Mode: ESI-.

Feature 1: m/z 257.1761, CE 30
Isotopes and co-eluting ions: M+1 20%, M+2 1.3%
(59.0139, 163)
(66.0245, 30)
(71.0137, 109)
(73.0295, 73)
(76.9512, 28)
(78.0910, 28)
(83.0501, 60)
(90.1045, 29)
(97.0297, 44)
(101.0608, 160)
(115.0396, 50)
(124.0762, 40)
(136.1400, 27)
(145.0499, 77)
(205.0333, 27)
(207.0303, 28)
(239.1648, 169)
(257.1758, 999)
Composition C14H25O4-; not identified further. Likely class: Fatty Acyls. Confidence 1.00. RT 704 s.
Assigned peaks: 257.1758 = C14H25O4- precursor; 239.1648 = C14H23O3- loss of H2O; 145.0499 = C6H9O4-; 115.0396 = C5H7O3-; 101.0608 = C5H9O2-; 97.0297 = C5H5O2-; 83.0501 = C5H7O-; 73.0295 = C3H5O2-; 71.0137 = C3H3O2-; 59.0139 = C2H3O2-

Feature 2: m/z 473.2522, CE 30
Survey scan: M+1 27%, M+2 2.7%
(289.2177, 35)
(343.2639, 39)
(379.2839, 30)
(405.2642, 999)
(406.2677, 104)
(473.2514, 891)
Composition C25H38NaO7-; not identified further. Another ion of the same compound would help confirm this. Confidence 0.98. RT 707 s.
Assigned peaks: 473.2514 = C25H38NaO7- precursor; 405.2642 = C24H37O5- loss of CHNaO2

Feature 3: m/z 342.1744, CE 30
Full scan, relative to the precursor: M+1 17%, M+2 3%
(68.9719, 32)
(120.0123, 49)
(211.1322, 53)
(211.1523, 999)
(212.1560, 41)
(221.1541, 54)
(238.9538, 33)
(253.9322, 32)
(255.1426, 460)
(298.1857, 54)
Ion C17H28NO4S-, likely [M-H]- of C17H29NO4S; structure open. Likely class: Carboxylic acids and derivatives. Confidence 0.96. RT 707 s.
Assigned peaks: 255.1426 = C14H23O2S- loss of C3H5NO2; 221.1541 = C14H21O2-; 211.1523 = C13H23S-; 120.0123 = C3H6NO2S-

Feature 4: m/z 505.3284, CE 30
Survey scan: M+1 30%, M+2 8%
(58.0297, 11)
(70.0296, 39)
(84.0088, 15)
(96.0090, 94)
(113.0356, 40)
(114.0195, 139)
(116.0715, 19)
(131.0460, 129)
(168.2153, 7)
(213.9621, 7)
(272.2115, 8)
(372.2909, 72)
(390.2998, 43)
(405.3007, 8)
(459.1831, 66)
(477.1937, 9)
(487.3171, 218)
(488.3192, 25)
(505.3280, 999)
Asn-UDCA, CC(CCC(=O)NC(CC(N)=O)C(=O)O)C1CCC2C3C(O)CC4CC(O)CCC4(C)C3CCC12C or a close isomer (C28H46N2O6, [M-H]-). Likely class: Steroids and steroid derivatives. Confidence 0.94. RT 708 s.
Ranked candidates for C28H46N2O6 [M-H]-: Asn-UDCA, CC(CCC(=O)NC(CC(N)=O)C(=O)O)C1CCC2C3C(O)CC4CC(O)CCC4(C)C3CCC12C, p=0.12; Asn-DCA, CC(CCC(=O)NC(CC(N)=O)C(=O)O)C1CCC2C3CCC4CC(O)CCC4(C)C3CC(O)C12C, p=0.07; not listed, p=0.81
Assigned peaks: 505.3280 = C28H45N2O6- precursor; 487.3171 = C28H43N2O5- loss of H2O; 390.2998 = C24H40NO3-; 372.2909 = C24H38NO2-; 131.0460 = C4H7N2O3-; 116.0715 = C5H10NO2-; 114.0195 = C4H4NO3-; 113.0356 = C4H5N2O2-; 96.0090 = C4H2NO2-; 84.0088 = C3H2NO2-; 70.0296 = C3H4NO-; 58.0297 = C2H4NO-

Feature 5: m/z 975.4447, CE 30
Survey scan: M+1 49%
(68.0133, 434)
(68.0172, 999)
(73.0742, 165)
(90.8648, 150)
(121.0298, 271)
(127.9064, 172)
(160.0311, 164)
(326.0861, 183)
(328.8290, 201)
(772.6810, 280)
No annotation. RT 709 s.

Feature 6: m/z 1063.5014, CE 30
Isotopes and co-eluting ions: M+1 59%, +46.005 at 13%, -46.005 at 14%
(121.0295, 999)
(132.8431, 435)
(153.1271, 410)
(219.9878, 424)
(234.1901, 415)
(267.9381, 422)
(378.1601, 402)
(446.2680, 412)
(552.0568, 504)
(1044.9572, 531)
Unassigned. RT 710 s.

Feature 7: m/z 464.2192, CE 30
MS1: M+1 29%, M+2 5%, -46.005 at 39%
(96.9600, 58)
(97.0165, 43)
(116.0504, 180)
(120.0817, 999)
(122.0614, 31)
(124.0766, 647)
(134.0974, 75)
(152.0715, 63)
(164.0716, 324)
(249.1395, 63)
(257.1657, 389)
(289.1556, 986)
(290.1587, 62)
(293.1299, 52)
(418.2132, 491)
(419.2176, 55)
Composition C26H30N3O5-; not identified further. Confidence 0.94. RT 712 s.
Assigned peaks: 418.2132 = C25H28N3O3- loss of CH2O2; 293.1299 = C18H17N2O2-; 289.1556 = C16H21N2O3-; 257.1657 = C16H21N2O-; 249.1395 = C17H17N2-; 164.0716 = C9H10NO2-; 152.0715 = C8H10NO2-; 134.0974 = C9H12N-; 124.0766 = C7H10NO-; 120.0817 = C8H10N-; 116.0504 = C8H6N-

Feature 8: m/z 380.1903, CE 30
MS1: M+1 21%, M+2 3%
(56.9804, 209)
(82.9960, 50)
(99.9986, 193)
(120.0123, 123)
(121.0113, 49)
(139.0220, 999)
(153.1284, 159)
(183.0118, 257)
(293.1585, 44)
Formula C20H31NO4S ([M-H]-), rings plus double bonds: 6. No structure assigned. RT 712 s.
Assigned peaks: 293.1585 = C17H25O2S- loss of C3H5NO2; 183.0118 = C8H7O3S-; 153.1284 = C10H17O-; 139.0220 = C7H7OS-; 121.0113 = C7H5S-; 120.0123 = C3H6NO2S-; 82.9960 = C4H3S-; 56.9804 = C2HS-

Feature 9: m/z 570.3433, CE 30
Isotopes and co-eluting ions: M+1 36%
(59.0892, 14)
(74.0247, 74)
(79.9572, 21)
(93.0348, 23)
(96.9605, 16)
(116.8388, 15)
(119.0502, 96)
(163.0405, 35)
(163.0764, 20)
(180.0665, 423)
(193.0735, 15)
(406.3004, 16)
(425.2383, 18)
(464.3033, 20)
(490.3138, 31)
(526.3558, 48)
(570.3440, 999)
Tyr-CA, CC(CCC(=O)NC(Cc1ccc(O)cc1)C(=O)O)C1CCC2C3C(O)CC4CC(O)CCC4(C)C3CC(O)C12C or a close isomer (C33H49NO7, [M-H]-). Likely class: Steroids and steroid derivatives. Confidence 0.98. RT 713 s.
Ranked candidates for C33H49NO7 [M-H]-: Tyr-CA, CC(CCC(=O)NC(Cc1ccc(O)cc1)C(=O)O)C1CCC2C3C(O)CC4CC(O)CCC4(C)C3CC(O)C12C, p=0.13; CC(CCC(=O)NC(Cc1ccc(O)cc1)C(=O)O)C1C(O)CC2C3C(O)CC4CC(O)CCC4(C)C3CCC21C (in silico), p=0.03; not listed, p=0.84
Assigned peaks: 570.3440 = C33H48NO7- precursor; 180.0665 = C9H10NO3-; 163.0764 = C10H11O2-; 163.0405 = C9H7O3-; 119.0502 = C8H7O-; 93.0348 = C6H5O-; 74.0247 = C2H4NO2-

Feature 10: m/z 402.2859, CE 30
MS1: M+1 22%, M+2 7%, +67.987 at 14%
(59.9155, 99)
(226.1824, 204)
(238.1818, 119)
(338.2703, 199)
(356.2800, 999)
Composition C21H40NO6-; not identified further. Confidence 1.00. RT 719 s.
Assigned peaks: 356.2800 = C20H38NO4- loss of CH2O2; 338.2703 = C20H36NO3- loss of CH2O2 + H2O; 238.1818 = C14H24NO2-

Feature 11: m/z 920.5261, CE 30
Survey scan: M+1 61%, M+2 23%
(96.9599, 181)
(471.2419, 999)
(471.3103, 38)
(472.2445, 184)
No annotation. RT 720 s.

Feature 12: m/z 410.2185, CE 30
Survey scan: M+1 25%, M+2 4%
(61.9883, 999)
Composition C21H32NO7-; not identified further. Confidence 0.91. RT 724 s.

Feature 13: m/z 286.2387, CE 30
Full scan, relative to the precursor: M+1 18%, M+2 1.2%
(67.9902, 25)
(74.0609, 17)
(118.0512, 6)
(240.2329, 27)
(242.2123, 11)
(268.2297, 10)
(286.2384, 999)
Composition C16H32NO3-; not identified further. Confidence 1.00. RT 725 s.
Assigned peaks: 286.2384 = C16H32NO3- precursor; 242.2123 = C14H28NO2- loss of C2H4O; 240.2329 = C15H30NO- loss of CH2O2; 118.0512 = C4H8NO3-; 74.0609 = C3H8NO-; 67.9902 = C3O2-•

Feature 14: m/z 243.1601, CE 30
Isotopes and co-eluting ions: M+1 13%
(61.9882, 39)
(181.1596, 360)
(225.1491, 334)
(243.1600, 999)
Composition C13H23O4-; not identified further. Likely class: Fatty Acyls. Confidence 1.00. RT 725 s.
Assigned peaks: 243.1600 = C13H23O4- precursor; 225.1491 = C13H21O3- loss of H2O; 181.1596 = C12H21O- loss of CH2O3

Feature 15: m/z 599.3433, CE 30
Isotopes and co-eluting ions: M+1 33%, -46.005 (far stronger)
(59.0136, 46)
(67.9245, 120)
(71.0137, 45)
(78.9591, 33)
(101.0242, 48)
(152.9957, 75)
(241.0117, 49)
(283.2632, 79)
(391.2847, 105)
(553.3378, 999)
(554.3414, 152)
Composition C31H51O11-; not identified further. Confidence 1.00. RT 726 s.
Assigned peaks: 553.3378 = C30H49O9- loss of CH2O2; 391.2847 = C24H39O4-; 283.2632 = C18H35O2-; 101.0242 = C4H5O3-; 71.0137 = C3H3O2-; 59.0136 = C2H3O2-

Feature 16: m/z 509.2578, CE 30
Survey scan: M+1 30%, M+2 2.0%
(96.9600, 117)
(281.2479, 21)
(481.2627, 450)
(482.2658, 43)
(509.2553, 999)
Ion formula probably C27H41O7S-. Confidence 0.60. RT 727 s.
Assigned peaks: 509.2553 = C27H41O7S- precursor; 481.2627 = C26H41O6S- loss of CO; 281.2479 = C18H33O2-; 96.9600 = HO4S-

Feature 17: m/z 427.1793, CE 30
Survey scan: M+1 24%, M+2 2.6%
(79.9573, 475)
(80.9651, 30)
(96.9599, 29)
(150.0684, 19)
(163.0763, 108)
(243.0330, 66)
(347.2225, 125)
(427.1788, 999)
Ion C21H31O7S-, likely [M-H]- of C21H32O7S; structure open. Confidence 0.98. RT 727 s.
Ranked candidates for C21H32O7S [M-H]-: Cc1c(C)c2c(c(C)c1OS(=O)(=O)O)CCC(C)(CCCC(C)CCC(=O)O)O2 (in silico), p=0.19; not listed, p=0.81
Assigned peaks: 427.1788 = C21H31O7S- precursor; 347.2225 = C21H31O4- loss of SO3; 243.0330 = C10H11O5S-; 163.0763 = C10H11O2-; 96.9599 = HO4S-; 80.9651 = HO3S-

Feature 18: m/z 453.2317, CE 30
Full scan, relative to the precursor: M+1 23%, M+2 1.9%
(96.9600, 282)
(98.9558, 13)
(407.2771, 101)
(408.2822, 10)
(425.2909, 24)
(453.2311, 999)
Composition C24H37O6S-; not identified further. Another ion of the same compound would help confirm this. Confidence 0.93. RT 728 s.
Assigned peaks: 453.2311 = C24H37O6S- precursor; 96.9600 = HO4S-

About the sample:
Acquired on: Thermo Scientific Q Exactive Plus
